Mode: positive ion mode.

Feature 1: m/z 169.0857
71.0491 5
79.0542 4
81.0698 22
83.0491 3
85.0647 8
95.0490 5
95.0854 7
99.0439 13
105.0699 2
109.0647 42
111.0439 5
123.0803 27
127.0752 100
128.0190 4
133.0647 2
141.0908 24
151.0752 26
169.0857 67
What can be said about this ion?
The ion is C9H13O3+. Observed at 5.5 min.
Peak formulas, by exact mass: 71.0491 C4H7O+ (C5H6O2 lost); 81.0698 C6H9+ (C3H4O3 lost); 85.0647 C5H9O+ (C4H4O2 lost); 95.0490 C6H7O+ (C3H6O2 lost); 95.0854 C7H11+ (C2H2O3 lost); 99.0439 C5H7O2+ (C4H6O lost); 109.0647 C7H9O+ (C2H4O2 lost); 111.0439 C6H7O2+ (C3H6O lost); 123.0803 C8H11O+ (CH2O2 lost); 127.0752 C7H11O2+ (C2H2O lost); 141.0908 C8H13O2+ (CO lost); 151.0752 C9H11O2+ (H2O lost); 169.0857 C9H13O3+ (precursor)

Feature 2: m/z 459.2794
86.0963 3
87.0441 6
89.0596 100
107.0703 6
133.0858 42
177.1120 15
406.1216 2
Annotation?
decaethylene glycol, OCCOCCOCCOCCOCCOCCOCCOCCOCCOCCO; C20H42O11, [M+H]+. No standard was run. Observed at 5.9 min.
Ranked candidates for C20H42O11 [M+H]+: decaethylene glycol, OCCOCCOCCOCCOCCOCCOCCOCCOCCOCCO 90%; not listed 10%
Peak formulas, by exact mass: 87.0441 C4H7O2+; 89.0596 C4H9O2+; 107.0703 C4H11O3+; 133.0858 C6H13O3+; 177.1120 C8H17O4+

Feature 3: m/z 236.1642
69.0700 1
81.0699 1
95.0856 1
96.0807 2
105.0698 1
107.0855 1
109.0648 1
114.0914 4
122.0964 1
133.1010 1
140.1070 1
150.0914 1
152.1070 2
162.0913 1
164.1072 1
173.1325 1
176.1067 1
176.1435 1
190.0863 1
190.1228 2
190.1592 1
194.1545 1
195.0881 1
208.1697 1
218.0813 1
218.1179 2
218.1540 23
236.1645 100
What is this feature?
The ion is C14H22NO2+. Observed at 5.9 min.
Peak formulas, by exact mass: 95.0856 C7H11+; 96.0807 C6H10N+; 114.0914 C6H12NO+; 152.1070 C9H14NO+ (C5H8O lost); 164.1072 C10H14NO+ (C4H8O lost); 190.1228 C12H16NO+ (C2H6O lost); 190.1592 C13H20N+ (CH2O2 lost); 194.1545 C12H20NO+ (C2H2O lost); 208.1697 C13H22NO+ (CO lost); 218.1540 C14H20NO+ (H2O lost); 236.1645 C14H22NO2+ (precursor)

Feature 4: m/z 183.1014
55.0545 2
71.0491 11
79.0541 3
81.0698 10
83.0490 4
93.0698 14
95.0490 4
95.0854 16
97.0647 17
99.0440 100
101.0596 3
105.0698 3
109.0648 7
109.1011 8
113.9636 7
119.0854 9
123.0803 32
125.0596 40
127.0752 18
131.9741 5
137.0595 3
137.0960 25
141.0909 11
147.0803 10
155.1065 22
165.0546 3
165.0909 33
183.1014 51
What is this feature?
Ion C10H15O3+, likely [M+H]+ of C10H14O3; structure open. Observed at 5.4 min.
Peak formulas, by exact mass: 71.0491 C4H7O+; 81.0698 C6H9+; 93.0698 C7H9+ (C3H6O3 lost); 95.0490 C6H7O+ (C4H8O2 lost); 95.0854 C7H11+ (C3H4O3 lost); 97.0647 C6H9O+ (C4H6O2 lost); 99.0440 C5H7O2+ (C5H8O lost); 109.0648 C7H9O+ (C3H6O2 lost); 109.1011 C8H13+ (C2H2O3 lost); 119.0854 C9H11+ (CH2O2 + H2O lost); 123.0803 C8H11O+ (C2H4O2 lost); 125.0596 C7H9O2+ (C3H6O lost); 127.0752 C7H11O2+ (C3H4O lost); 137.0960 C9H13O+ (CH2O2 lost); 141.0909 C8H13O2+ (C2H2O lost); 147.0803 C10H11O+ (2 H2O lost); 155.1065 C9H15O2+ (CO lost); 165.0909 C10H13O2+ (H2O lost); 183.1014 C10H15O3+ (precursor)

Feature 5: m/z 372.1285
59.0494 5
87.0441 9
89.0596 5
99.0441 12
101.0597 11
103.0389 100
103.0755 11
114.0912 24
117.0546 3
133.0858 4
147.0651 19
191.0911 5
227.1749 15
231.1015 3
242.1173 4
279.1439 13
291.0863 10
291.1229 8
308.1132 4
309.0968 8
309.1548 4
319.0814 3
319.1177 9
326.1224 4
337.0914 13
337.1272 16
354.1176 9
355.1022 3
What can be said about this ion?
The ion is C16H22NO9+. Observed at 5.7 min.
Peak formulas, by exact mass: 59.0494 C3H7O+; 87.0441 C4H7O2+; 89.0596 C4H9O2+; 99.0441 C5H7O2+; 101.0597 C5H9O2+; 103.0389 C4H7O3+; 103.0755 C5H11O2+; 133.0858 C6H13O3+; 147.0651 C6H11O4+; 191.0911 C8H15O5+; 291.0863 C15H15O6+ (CH7NO3 lost); 309.0968 C15H17O7+ (CH5NO2 lost); 337.0914 C16H17O8+ (H2O + NH3 lost); 354.1176 C16H20NO8+ (H2O lost)

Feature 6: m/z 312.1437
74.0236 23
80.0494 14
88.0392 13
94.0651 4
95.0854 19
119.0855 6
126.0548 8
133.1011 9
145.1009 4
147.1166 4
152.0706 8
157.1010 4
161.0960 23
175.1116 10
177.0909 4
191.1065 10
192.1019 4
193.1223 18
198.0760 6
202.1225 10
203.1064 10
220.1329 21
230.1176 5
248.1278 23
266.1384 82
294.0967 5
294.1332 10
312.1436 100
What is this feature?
Putatively 3-Pyrrolidineacetic acid, 2-carboxy-4-[(1Z,3E,5R)-5-carboxy-1-methyl-1,3-hexadien-1-yl]-, (2S,3S,4S)- (C15H21NO6, [M+H]+): CC(=CC=CC(C)C(=O)O)C1CNC(C(=O)O)C1CC(=O)O. (Carboxylic acids and derivatives). Observed at 5.5 min.
Peak formulas, by exact mass: 80.0494 C5H6N+; 88.0392 C3H6NO2+; 94.0651 C6H8N+; 95.0854 C7H11+; 119.0855 C9H11+; 126.0548 C6H8NO2+; 133.1011 C10H13+; 145.1009 C11H13+; 147.1166 C11H15+; 152.0706 C8H10NO2+; 157.1010 C12H13+; 161.0960 C11H13O+; 175.1116 C12H15O+; 177.0909 C11H13O2+; 191.1065 C12H15O2+; 192.1019 C11H14NO2+; 193.1223 C12H17O2+; 198.0760 C9H12NO4+; 202.1225 C13H16NO+; 203.1064 C13H15O2+; 220.1329 C13H18NO2+ (C2H4O4 lost); 230.1176 C14H16NO2+ (CH6O4 lost); 248.1278 C14H18NO3+ (CH2O2 + H2O lost); 266.1384 C14H20NO4+ (CH2O2 lost); 294.1332 C15H20NO5+ (H2O lost); 312.1436 C15H22NO6+ (precursor)

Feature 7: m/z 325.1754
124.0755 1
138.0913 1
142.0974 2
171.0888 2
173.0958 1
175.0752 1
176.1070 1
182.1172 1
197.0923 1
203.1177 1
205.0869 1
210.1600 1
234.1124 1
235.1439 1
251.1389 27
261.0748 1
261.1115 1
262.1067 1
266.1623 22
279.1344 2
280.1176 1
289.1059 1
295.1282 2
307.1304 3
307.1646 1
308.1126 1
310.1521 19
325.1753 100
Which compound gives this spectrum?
Ion formula probably C16H25N2O5+. Observed at 5.6 min.
Peak formulas, by exact mass: 124.0755 C7H10NO+; 197.0923 C9H13N2O3+; 234.1124 C13H16NO3+ (C3H9NO2 lost); 235.1439 C13H19N2O2+ (C3H6O3 lost); 251.1389 C13H19N2O3+ (C3H6O2 lost); 261.1115 C15H17O4+ (CH8N2O lost); 262.1067 C14H16NO4+ (C2H9NO lost); 266.1623 C14H22N2O3+•; 279.1344 C14H19N2O4+ (C2H6O lost); 295.1282 C14H19N2O5+ (C2H6 lost); 307.1646 C16H23N2O4+ (H2O lost); 310.1521 C15H22N2O5+•; 325.1753 C16H25N2O5+ (precursor)

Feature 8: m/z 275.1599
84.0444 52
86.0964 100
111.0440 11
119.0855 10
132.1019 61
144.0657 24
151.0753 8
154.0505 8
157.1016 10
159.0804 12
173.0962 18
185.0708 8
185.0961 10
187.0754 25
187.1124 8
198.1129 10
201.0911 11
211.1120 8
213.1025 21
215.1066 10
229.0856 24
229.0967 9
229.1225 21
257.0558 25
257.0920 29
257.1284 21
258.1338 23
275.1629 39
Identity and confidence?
Ion C12H23N2O5+, likely [M+H]+ of C12H22N2O5; structure open. Likely class: Carboxylic acids and derivatives. Observed at 5.6 min.
Peak formulas, by exact mass: 84.0444 C4H6NO+; 86.0964 C5H12N+; 111.0440 C6H7O2+; 119.0855 C9H11+; 132.1019 C6H14NO2+; 144.0657 C6H10NO3+; 151.0753 C9H11O2+; 159.0804 C11H11O+; 198.1129 C10H16NO3+ (C2H7NO2 lost); 258.1338 C12H20NO5+ (NH3 lost); 275.1629 C12H23N2O5+ (precursor)

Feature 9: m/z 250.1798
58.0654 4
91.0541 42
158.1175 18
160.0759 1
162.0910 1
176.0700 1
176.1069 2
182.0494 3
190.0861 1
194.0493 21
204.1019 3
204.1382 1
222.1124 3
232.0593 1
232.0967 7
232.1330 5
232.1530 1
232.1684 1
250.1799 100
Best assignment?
The ion is C15H24NO2+. Observed at 5.8 min.
Ranked candidates: C[N+](C)(CCCCCC(=O)O)Cc1ccccc1 as [M]+ (in silico) 9%; 8-(benzylamino)octanoic acid, O=C(O)CCCCCCCNCc1ccccc1 as [M+H]+ 3%; not listed 88%
Peak formulas, by exact mass: 58.0654 C3H8N+; 91.0541 C7H7+; 158.1175 C8H16NO2+ (C7H8 lost); 176.1069 C11H14NO+ (C4H10O lost); 250.1799 C15H24NO2+ (precursor)

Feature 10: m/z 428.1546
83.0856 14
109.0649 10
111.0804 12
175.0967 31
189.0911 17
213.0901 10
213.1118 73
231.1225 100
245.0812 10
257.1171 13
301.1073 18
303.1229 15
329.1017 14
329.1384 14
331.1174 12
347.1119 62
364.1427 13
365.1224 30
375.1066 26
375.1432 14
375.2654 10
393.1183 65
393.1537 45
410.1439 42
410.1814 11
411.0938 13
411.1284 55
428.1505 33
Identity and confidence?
The ion is C19H26NO10+. Observed at 5.9 min.
Peak formulas, by exact mass: 83.0856 C6H11+; 109.0649 C7H9O+; 111.0804 C7H11O+; 175.0967 C8H15O4+; 189.0911 C12H13O2+; 213.0901 C14H13O2+; 213.1118 C11H17O4+; 231.1225 C11H19O5+; 245.0812 C14H13O4+; 257.1171 C16H17O3+; 301.1073 C17H17O5+; 303.1229 C17H19O5+; 329.1017 C18H17O6+ (CH9NO4 lost); 331.1174 C18H19O6+ (CH7NO4 lost); 347.1119 C18H19O7+ (CH7NO3 lost); 365.1224 C18H21O8+ (CH5NO2 lost); 375.1066 C19H19O8+ (2 H2O + NH3 lost); 393.1183 C19H21O9+ (H2O + NH3 lost); 410.1439 C19H24NO9+ (H2O lost); 411.1284 C19H23O10+ (NH3 lost); 428.1505 C19H26NO10+ (precursor)

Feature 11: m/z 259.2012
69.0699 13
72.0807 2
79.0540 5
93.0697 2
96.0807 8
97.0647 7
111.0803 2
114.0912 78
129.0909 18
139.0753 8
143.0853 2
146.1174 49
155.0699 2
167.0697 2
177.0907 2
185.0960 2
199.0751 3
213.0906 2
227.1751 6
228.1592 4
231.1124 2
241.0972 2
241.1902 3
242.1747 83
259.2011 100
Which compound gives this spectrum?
Ion C13H27N2O3+, likely [M+H]+ of C13H26N2O3; structure open. Likely class: Fatty Acyls. Observed at 5.5 min.
Ranked candidates for C13H26N2O3 [M+H]+: methyl 6-(6-aminohexanoylamino)hexanoate, COC(=O)CCCCCNC(=O)CCCCCN (in silico) 14%; not listed 86%
Peak formulas, by exact mass: 69.0699 C5H9+; 79.0540 C6H7+; 96.0807 C6H10N+; 97.0647 C6H9O+; 114.0912 C6H12NO+; 129.0909 C7H13O2+; 139.0753 C8H11O2+; 146.1174 C7H16NO2+; 227.1751 C12H23N2O2+ (CH4O lost); 228.1592 C12H22NO3+ (CH5N lost); 242.1747 C13H24NO3+ (NH3 lost); 259.2011 C13H27N2O3+ (precursor)

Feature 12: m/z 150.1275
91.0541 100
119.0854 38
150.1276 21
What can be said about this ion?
The ion is C10H16N+. Observed at 5.5 min.
Peak formulas, by exact mass: 91.0541 C7H7+ (C3H9N lost); 119.0854 C9H11+ (CH5N lost); 150.1276 C10H16N+ (precursor)

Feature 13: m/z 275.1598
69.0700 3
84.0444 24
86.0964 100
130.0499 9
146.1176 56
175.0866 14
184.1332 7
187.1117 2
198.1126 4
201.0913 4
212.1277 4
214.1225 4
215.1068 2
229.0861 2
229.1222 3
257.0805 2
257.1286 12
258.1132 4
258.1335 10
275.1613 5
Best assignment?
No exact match. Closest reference: gamma-Glutamylleucine, CC(C)CC(NC(=O)CCC(N)C(=O)O)C(=O)O ([M+H]+ 261.1445), shifted by +14.0157 (+CH2). (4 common, 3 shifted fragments) Formula C12H22N2O5, [M+H]+. Probably one more CH2 (methylated form or homolog); the site is not known. The formula is firmer than the structure. Observed at 5.9 min.
Peak formulas, by exact mass: 84.0444 C4H6NO+; 86.0964 C5H12N+; 130.0499 C5H8NO3+; 146.1176 C7H16NO2+; 184.1332 C10H18NO2+ (C2H5NO3 lost); 198.1126 C10H16NO3+ (C2H7NO2 lost); 212.1277 C11H18NO3+ (CH5NO2 lost); 258.1335 C12H20NO5+ (NH3 lost); 275.1613 C12H23N2O5+ (precursor)

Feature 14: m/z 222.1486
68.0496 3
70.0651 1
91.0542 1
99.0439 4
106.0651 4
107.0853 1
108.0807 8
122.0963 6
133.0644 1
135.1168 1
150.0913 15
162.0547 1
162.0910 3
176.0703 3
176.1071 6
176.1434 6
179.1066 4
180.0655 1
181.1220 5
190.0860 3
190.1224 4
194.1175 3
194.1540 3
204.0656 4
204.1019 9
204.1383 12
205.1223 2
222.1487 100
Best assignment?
The ion is C13H20NO2+. Observed at 5.7 min.
Peak formulas, by exact mass: 68.0496 C4H6N+; 70.0651 C4H8N+; 91.0542 C7H7+; 99.0439 C5H7O2+; 106.0651 C7H8N+; 107.0853 C8H11+; 108.0807 C7H10N+; 122.0963 C8H12N+; 133.0644 C9H9O+ (C4H11NO lost); 135.1168 C10H15+ (C3H5NO2 lost); 150.0913 C9H12NO+ (C4H8O lost); 162.0910 C10H12NO+ (C3H8O lost); 176.1071 C11H14NO+ (C2H6O lost); 176.1434 C12H18N+ (CH2O2 lost); 179.1066 C11H15O2+ (C2H5N lost); 181.1220 C11H17O2+ (C2H3N lost); 190.1224 C12H16NO+ (CH4O lost); 194.1175 C11H16NO2+ (C2H4 lost); 194.1540 C12H20NO+ (CO lost); 204.1383 C13H18NO+ (H2O lost); 205.1223 C13H17O2+ (NH3 lost); 222.1487 C13H20NO2+ (precursor)

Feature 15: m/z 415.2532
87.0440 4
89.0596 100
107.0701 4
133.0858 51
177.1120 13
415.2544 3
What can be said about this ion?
Nonaethylene glycol, OCCOCCOCCOCCOCCOCCOCCOCCOCCO; C18H38O10, [M+H]+. No standard was run. Observed at 5.7 min.
Ranked candidates for C18H38O10 [M+H]+: Nonaethylene glycol, OCCOCCOCCOCCOCCOCCOCCOCCOCCO 92%; not listed 8%
Peak formulas, by exact mass: 89.0596 C4H9O2+; 107.0701 C4H11O3+; 133.0858 C6H13O3+; 177.1120 C8H17O4+; 415.2544 C18H39O10+ (precursor)

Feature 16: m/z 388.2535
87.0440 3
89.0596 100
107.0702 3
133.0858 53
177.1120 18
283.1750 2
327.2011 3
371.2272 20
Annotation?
Octaethylene glycol, OCCOCCOCCOCCOCCOCCOCCOCCO; C16H34O9, [M+NH4]+. No standard was run. Likely class: Organooxygen compounds. Observed at 5.5 min.
Ranked candidates for C16H34O9 [M+NH4]+: Octaethylene glycol, OCCOCCOCCOCCOCCOCCOCCOCCO 91%; not listed 9%
Peak formulas, by exact mass: 89.0596 C4H9O2+; 133.0858 C6H13O3+; 177.1120 C8H17O4+; 371.2272 C16H35O9+ (NH3 lost)

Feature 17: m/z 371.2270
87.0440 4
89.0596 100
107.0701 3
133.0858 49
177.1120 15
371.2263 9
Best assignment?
Octaethylene glycol, OCCOCCOCCOCCOCCOCCOCCOCCO; C16H34O9, [M+H]+. No standard was run. Observed at 5.5 min.
Ranked candidates for C16H34O9 [M+H]+: Octaethylene glycol, OCCOCCOCCOCCOCCOCCOCCOCCO 92%; not listed 8%
Peak formulas, by exact mass: 87.0440 C4H7O2+; 89.0596 C4H9O2+; 133.0858 C6H13O3+; 177.1120 C8H17O4+; 371.2263 C16H35O9+ (precursor)

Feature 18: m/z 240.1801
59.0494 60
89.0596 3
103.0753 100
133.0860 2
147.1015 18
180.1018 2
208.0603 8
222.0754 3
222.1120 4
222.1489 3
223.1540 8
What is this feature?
Tetraglyme, COCCOCCOCCOCCOC; C10H22O5, [M+NH4]+. No standard was run. Likely class: Organooxygen compounds. Observed at 5.8 min.
Ranked candidates for C10H22O5 [M+NH4]+: Tetraglyme, COCCOCCOCCOCCOC 98%; not listed 2%
Peak formulas, by exact mass: 59.0494 C3H7O+; 103.0753 C5H11O2+; 147.1015 C7H15O3+ (C3H11NO2 lost); 223.1540 C10H23O5+ (NH3 lost)

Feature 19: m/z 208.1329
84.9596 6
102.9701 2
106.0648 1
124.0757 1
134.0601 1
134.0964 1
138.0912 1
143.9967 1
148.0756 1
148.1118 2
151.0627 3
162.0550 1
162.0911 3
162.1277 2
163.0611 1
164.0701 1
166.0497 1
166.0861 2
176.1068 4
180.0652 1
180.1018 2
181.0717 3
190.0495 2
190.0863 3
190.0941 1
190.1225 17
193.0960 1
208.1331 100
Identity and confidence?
The ion is C12H18NO2+. Observed at 5.5 min.
Peak formulas, by exact mass: 138.0912 C8H12NO+ (C4H6O lost); 148.1118 C10H14N+ (C2H4O2 lost); 151.0627 C8H9NO2+•; 162.0911 C10H12NO+ (C2H6O lost); 162.1277 C11H16N+ (CH2O2 lost); 164.0701 C9H10NO2+ (C3H8 lost); 166.0861 C9H12NO2+ (C3H6 lost); 176.1068 C11H14NO+ (CH4O lost); 180.1018 C10H14NO2+ (C2H4 lost); 190.1225 C12H16NO+ (H2O lost); 208.1331 C12H18NO2+ (precursor)

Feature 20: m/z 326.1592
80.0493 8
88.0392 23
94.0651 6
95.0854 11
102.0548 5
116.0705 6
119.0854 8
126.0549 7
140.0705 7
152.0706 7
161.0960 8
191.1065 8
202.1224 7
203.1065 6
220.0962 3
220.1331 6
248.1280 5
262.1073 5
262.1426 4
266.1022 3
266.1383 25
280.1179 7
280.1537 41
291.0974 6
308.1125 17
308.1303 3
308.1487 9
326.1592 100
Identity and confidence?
Ion C16H24NO6+, likely [M+H]+ of C16H23NO6; structure open. Observed at 5.6 min.
Peak formulas, by exact mass: 80.0493 C5H6N+; 88.0392 C3H6NO2+; 94.0651 C6H8N+; 95.0854 C7H11+; 102.0548 C4H8NO2+; 116.0705 C5H10NO2+; 119.0854 C9H11+; 126.0549 C6H8NO2+; 140.0705 C7H10NO2+; 152.0706 C8H10NO2+; 161.0960 C11H13O+; 191.1065 C12H15O2+; 202.1224 C13H16NO+; 203.1065 C13H15O2+; 220.0962 C12H14NO3+; 220.1331 C13H18NO2+; 248.1280 C14H18NO3+ (C2H6O3 lost); 262.1073 C14H16NO4+ (C2H8O2 lost); 262.1426 C15H20NO3+ (CH2O2 + H2O lost); 266.1022 C13H16NO5+ (C3H8O lost); 266.1383 C14H20NO4+ (C2H4O2 lost); 280.1179 C14H18NO5+ (C2H6O lost); 280.1537 C15H22NO4+ (CH2O2 lost); 308.1487 C16H22NO5+ (H2O lost); 326.1592 C16H24NO6+ (precursor)

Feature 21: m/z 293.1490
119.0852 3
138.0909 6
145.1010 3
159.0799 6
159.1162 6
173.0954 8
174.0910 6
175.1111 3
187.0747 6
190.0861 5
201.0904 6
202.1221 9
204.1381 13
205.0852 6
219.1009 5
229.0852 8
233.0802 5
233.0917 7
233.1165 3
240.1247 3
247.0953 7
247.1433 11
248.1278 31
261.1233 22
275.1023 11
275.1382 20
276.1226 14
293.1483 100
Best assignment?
Ion C15H21N2O4+, likely [M+H]+ of C15H20N2O4; structure open. Observed at 5.8 min.
Ranked candidates for C15H20N2O4 [M+H]+: Bripiodionen, CC(C)C1OC(=C2C(=O)C(CC(N)=O)N=C2O)C=CC1C 18%; Epiderstatin, CC1CC(C)C(O)=NC1=CC(=O)CC1CC(=O)N=C(O)C1 12%; not listed 70%
Peak formulas, by exact mass: 119.0852 C9H11+; 138.0909 C8H12NO+; 145.1010 C11H13+; 159.0799 C11H11O+; 159.1162 C12H15+; 173.0954 C12H13O+; 174.0910 C11H12NO+; 175.1111 C12H15O+; 187.0747 C12H11O2+; 190.0861 C11H12NO2+; 201.0904 C13H13O2+ (C2H8N2O2 lost); 202.1221 C13H16NO+ (C2H5NO3 lost); 204.1381 C13H18NO+ (C2H3NO3 lost); 205.0852 C12H13O3+ (C3H8N2O lost); 219.1009 C13H15O3+ (C2H6N2O lost); 229.0852 C14H13O3+ (CH8N2O lost); 233.0802 C13H13O4+ (C2H8N2 lost); 233.0917 C12H13N2O3+ (C3H8O lost); 233.1165 C14H17O3+ (CH4N2O lost); 240.1247 C15H16N2O+•; 247.1433 C14H19N2O2+ (CH2O2 lost); 248.1278 C14H18NO3+ (CH3NO lost); 261.1233 C14H17N2O3+ (CH4O lost); 275.1382 C15H19N2O3+ (H2O lost); 276.1226 C15H18NO4+ (NH3 lost); 293.1483 C15H21N2O4+ (precursor)

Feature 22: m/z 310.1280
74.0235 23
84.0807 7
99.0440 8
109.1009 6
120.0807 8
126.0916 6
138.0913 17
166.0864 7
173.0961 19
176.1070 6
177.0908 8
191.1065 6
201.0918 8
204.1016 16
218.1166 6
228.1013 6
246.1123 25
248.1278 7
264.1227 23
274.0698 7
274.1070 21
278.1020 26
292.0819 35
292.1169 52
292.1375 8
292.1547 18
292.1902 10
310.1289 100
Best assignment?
Ion C15H20NO6+, likely [M+H]+ of C15H19NO6; structure open. Observed at 5.6 min.
Peak formulas, by exact mass: 74.0235 C2H4NO2+; 84.0807 C5H10N+; 99.0440 C5H7O2+; 109.1009 C8H13+; 120.0807 C8H10N+; 126.0916 C7H12NO+; 138.0913 C8H12NO+; 166.0864 C9H12NO2+; 173.0961 C12H13O+; 176.1070 C11H14NO+; 177.0908 C11H13O2+; 191.1065 C12H15O2+; 201.0918 C13H13O2+; 204.1016 C12H14NO2+; 218.1166 C13H16NO2+ (C2H4O4 lost); 228.1013 C14H14NO2+ (CH6O4 lost); 246.1123 C14H16NO3+ (CH2O2 + H2O lost); 248.1278 C14H18NO3+ (CH2O3 lost); 264.1227 C14H18NO4+ (CH2O2 lost); 274.1070 C15H16NO4+ (2 H2O lost); 278.1020 C14H16NO5+ (CH4O lost); 292.1169 C15H18NO5+ (H2O lost); 310.1289 C15H20NO6+ (precursor)

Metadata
Listed for the study as a whole: Synechococcus, environmental samples
Instrument: Q Exactive
Preparation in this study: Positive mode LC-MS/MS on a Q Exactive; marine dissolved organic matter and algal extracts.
Sample: method: positive mode MS/MS, Q Exactive
Data set: DOM Interlab-LCMS 2021 - lab22
